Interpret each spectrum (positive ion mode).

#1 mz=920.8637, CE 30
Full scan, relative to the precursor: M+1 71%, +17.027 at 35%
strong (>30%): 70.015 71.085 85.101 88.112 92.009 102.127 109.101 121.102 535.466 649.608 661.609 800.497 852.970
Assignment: The ion is C58H114NO6+. Estimated probability 1.00. Elutes at 1712 s.
Fragment ions: 121.102 C9H13+; 109.101 C8H13+; 85.101 C6H13+; 71.085 C5H11+

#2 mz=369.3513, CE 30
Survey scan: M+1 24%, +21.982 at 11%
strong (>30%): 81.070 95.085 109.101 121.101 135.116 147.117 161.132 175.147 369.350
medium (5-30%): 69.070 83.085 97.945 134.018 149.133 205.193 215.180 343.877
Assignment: The ion is C27H45+. Estimated probability 1.00. Elutes at 1714 s.
Fragment ions: 369.350 C27H45+ precursor; 175.147 C13H19+; 161.132 C12H17+; 149.133 C11H17+; 147.117 C11H15+; 135.116 C10H15+; 121.101 C9H13+; 109.101 C8H13+; 95.085 C7H11+; 83.085 C6H11+; 81.070 C6H9+; 69.070 C5H9+

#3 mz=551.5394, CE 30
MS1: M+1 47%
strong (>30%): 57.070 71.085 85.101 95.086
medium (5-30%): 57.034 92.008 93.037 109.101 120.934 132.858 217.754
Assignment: Formula only (level 4): C36H70O3, [M+H]+. Elutes at 1714 s.
Fragment ions: 109.101 C8H13+; 95.086 C7H11+; 85.101 C6H13+; 71.085 C5H11+; 57.070 C4H9+; 57.034 C3H5O+

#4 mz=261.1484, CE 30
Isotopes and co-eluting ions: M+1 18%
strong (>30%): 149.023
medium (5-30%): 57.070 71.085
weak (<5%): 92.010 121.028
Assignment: The ion is C16H21O3+. Class: Benzene and substituted derivatives. Estimated probability 1.00. Elutes at 1715 s.
Fragment ions: 149.023 C8H5O3+; 71.085 C5H11+; 57.070 C4H9+

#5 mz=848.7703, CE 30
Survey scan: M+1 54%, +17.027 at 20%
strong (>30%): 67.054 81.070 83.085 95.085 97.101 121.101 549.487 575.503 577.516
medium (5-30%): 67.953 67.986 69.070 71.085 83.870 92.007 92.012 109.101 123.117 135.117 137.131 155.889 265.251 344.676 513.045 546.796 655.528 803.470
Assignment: The ion is C53H102NO6+. Class: Glycerolipids. Estimated probability 1.00. Elutes at 1715 s.
Fragment ions: 575.503 C37H67O4+; 549.487 C35H65O4+; 137.131 C10H17+; 135.117 C10H15+; 123.117 C9H15+; 121.101 C9H13+; 109.101 C8H13+; 97.101 C7H13+; 95.085 C7H11+; 83.085 C6H11+; 81.070 C6H9+; 71.085 C5H11+; 69.070 C5H9+; 67.054 C5H7+

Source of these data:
Organism or sample type: Mus musculus
Instrument: Thermo Q Exactive Orbitrap
Genotype: wild type
Strain: 3T3-L1
Dose: 100 uM
Material: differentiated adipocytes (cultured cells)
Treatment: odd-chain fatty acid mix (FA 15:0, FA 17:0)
Time: 96 h
Project: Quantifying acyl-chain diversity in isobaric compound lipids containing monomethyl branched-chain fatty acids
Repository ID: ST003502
